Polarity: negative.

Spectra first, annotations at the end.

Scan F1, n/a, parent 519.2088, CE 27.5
57.0346:100 = C3H5O-,59.0139:81 = C2H3O2-,99.0453:77 = C5H7O2-,357.0619:31,161.0246:30 = C9H5O3-,125.0246:29 = C6H5O3-,321.0407:16,101.0246:13 = C4H5O3-,339.0513:12,488.1834:10,135.0457:9 = C8H7O2-,152.0722:9,279.1142:8,72.9933:6 = C2HO3-,109.0296:5 = C6H5O2-,122.0615:4,133.0294:4,71.0139:4.
Scan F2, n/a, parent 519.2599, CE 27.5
315.1967:100 = C20H27O3-,519.2609:18 = C28H39O9- precursor,459.2390:11 = C26H35O7- (loss of C2H4O2),313.1821:5 = C20H25O3-,316.2008:5,477.2501:5 = C26H37O8- (loss of C2H2O),59.0138:4 = C2H3O2-,321.0411:3.
Scan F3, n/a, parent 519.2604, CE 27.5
519.2605:100 = C28H39O9- precursor,477.2499:30 = C26H37O8- (loss of C2H2O),59.0139:17 = C2H3O2-,315.1970:17 = C20H27O3-,297.1861:13 = C20H25O2-,459.2400:13 = C26H35O7- (loss of C2H4O2),321.0406:10,73.0296:6 = C3H5O2-,339.0526:4,71.0139:4 = C3H3O2-,215.1082:4 = C14H15O2-,101.0246:3 = C4H5O3-,357.2065:3 = C22H29O4-,109.0295:3 = C6H5O2-,283.1705:3 = C19H23O2-,161.0244:3 = C9H5O3-,478.2518:2,135.0455:2 = C8H7O2-,85.0298:2 = C4H5O2-,83.0138:2 = C4H3O2-,179.0354:2 = C9H7O4-,265.0511:1 = C16H9O4-,460.2402:1,133.0298:1 = C8H5O2-,298.1921:1,485.3297:1,295.0593:1,113.0243:1,249.0568:1,279.0297:1,322.0441:1,72.9931:1,281.1540:1,89.0245:1,214.0998:1.
Scan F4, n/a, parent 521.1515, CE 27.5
197.0457:100 = C9H9O5-,121.0296:40 = C7H5O2-,153.0558:34 = C8H9O3-,521.1515:19 = C21H29O15- precursor,182.0224:9,59.0138:9 = C2H3O2-,71.0139:8 = C3H3O2-,87.0089:6 = C3H3O3-,239.0564:6 = C11H11O6-,101.0244:5 = C4H5O3-,138.0325:5,161.0456:5 = C6H9O5-,135.0454:4 = C8H7O2-,113.0247:4 = C5H5O3-,123.0090:4,323.0980:4,179.0566:3.
Scan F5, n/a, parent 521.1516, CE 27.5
197.0457:100 = C9H9O5-,121.0297:36 = C7H5O2-,521.1517:29 = C21H29O15- precursor,153.0560:29 = C8H9O3-,239.0562:27 = C11H11O6-,182.0223:12 = C8H6O5-•,299.0776:11 = C13H15O8-,71.0139:10 = C3H3O2-,181.0143:9 = C8H5O5-,135.0454:8 = C8H7O2-,59.0138:8 = C2H3O2-,137.0245:7 = C7H5O3-,341.0886:7 = C15H17O9-,87.0087:6 = C3H3O3-,269.0662:6 = C12H13O7-,138.0328:5,123.0092:5,224.0328:5,113.0248:4 = C5H5O3-,196.0384:4,89.0245:4 = C3H5O3-,101.0245:4 = C4H5O3-,211.0603:4,166.9985:4,183.0298:4,161.0254:4,179.0356:4,359.1018:4,106.0061:3,295.0610:3.
Scan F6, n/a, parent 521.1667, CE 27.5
145.0297:100 = C9H5O2-,197.0457:76 = C9H9O5-,359.0990:68 = C15H19O10-,72.9931:51 = C2HO3-,135.0454:44 = C8H7O2-,179.0351:41 = C9H7O4-,163.0403:31 = C9H7O3-,119.0504:30 = C8H7O-,161.0247:29 = C9H5O3-,117.0348:29 = C8H5O-,265.0717:23 = C13H13O6-,503.1568:22 = C25H27O11- (loss of H2O),162.0325:22 = C9H6O3-•,205.0508:21 = C11H9O4-,123.0454:17 = C7H7O2-,161.0609:15 = C10H9O2-,177.0557:12 = C10H9O3-,235.0613:9 = C12H11O5-,133.0297:7 = C8H5O2-,133.0660:6 = C9H9O-,147.0454:5 = C9H7O2-,59.0138:4 = C2H3O2-,360.1026:4,323.0784:4,325.0934:4,109.0295:3.
Scan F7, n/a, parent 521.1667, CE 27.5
145.0297:100 = C9H5O2-,135.0454:90 = C8H7O2-,307.0826:66 = C15H15O7-,161.0246:54 = C9H5O3-,165.0558:42 = C9H9O3-,179.0352:40 = C9H7O4-,150.0324:32 = C8H6O3-•,359.0821:28,117.0348:26 = C8H5O-,521.1727:26 = C25H29O12- precursor,197.0458:16 = C9H9O5-,119.0505:14 = C8H7O-,163.0403:11 = C9H7O3-,72.9932:10 = C2HO3-,133.0298:9 = C8H5O2-,134.0375:7,341.0891:7 = C15H17O9-,122.0377:4,123.0455:4,308.0876:3.
Scan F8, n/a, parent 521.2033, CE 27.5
57.0345:100 = C3H5O-,165.0558:63 = C9H9O3-,150.0324:48 = C8H6O3-•,195.0664:47 = C10H11O4-,101.0245:32 = C4H5O3-,135.0454:26 = C8H7O2-,149.0245:12 = C8H5O3-,161.0244:11 = C9H5O3-,99.0453:11 = C5H7O2-,59.0139:9 = C2H3O2-,521.2034:8 = C26H33O11- precursor,122.0374:8,411.1801:7,329.1384:7,179.0355:6 = C9H7O4-,359.0745:5,371.1501:4 = C21H23O6-,72.9932:4,180.0426:4,121.0296:4,133.0298:3,208.0743:3,341.0638:3.

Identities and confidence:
F1 (519.2088): C23H35O13-; most likely C23H36O13 as [M-H]-. No structure assigned.
F2 (519.2599): Ion formula C28H39O9-; adduct and structure open.
F3 (519.2604): Ion formula C28H39O9-; adduct and structure open.
F4 (521.1515): C21H29O15-; most likely C21H30O15 as [M-H]-. No structure assigned. Likely class: Tannins.
Candidates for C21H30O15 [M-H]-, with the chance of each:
- COc1cc(C(=O)OCC2OC(OC3(CO)OC(CO)C(O)C3O)C(O)C(O)C2O)cc(OC)c1O, p=19%
- not listed, p=81%
F5 (521.1516): Ion formula C21H29O15-; adduct and structure open. Likely class: Tannins.
F6 (521.1667): C25H29O12-; most likely C25H30O12 as [M-H]-. No structure assigned.
F7 (521.1667): C25H29O12-; most likely C25H30O12 as [M-H]-. No structure assigned.
F8 (521.2033): C26H33O11-; most likely C26H34O11 as [M-H]-. No structure assigned.
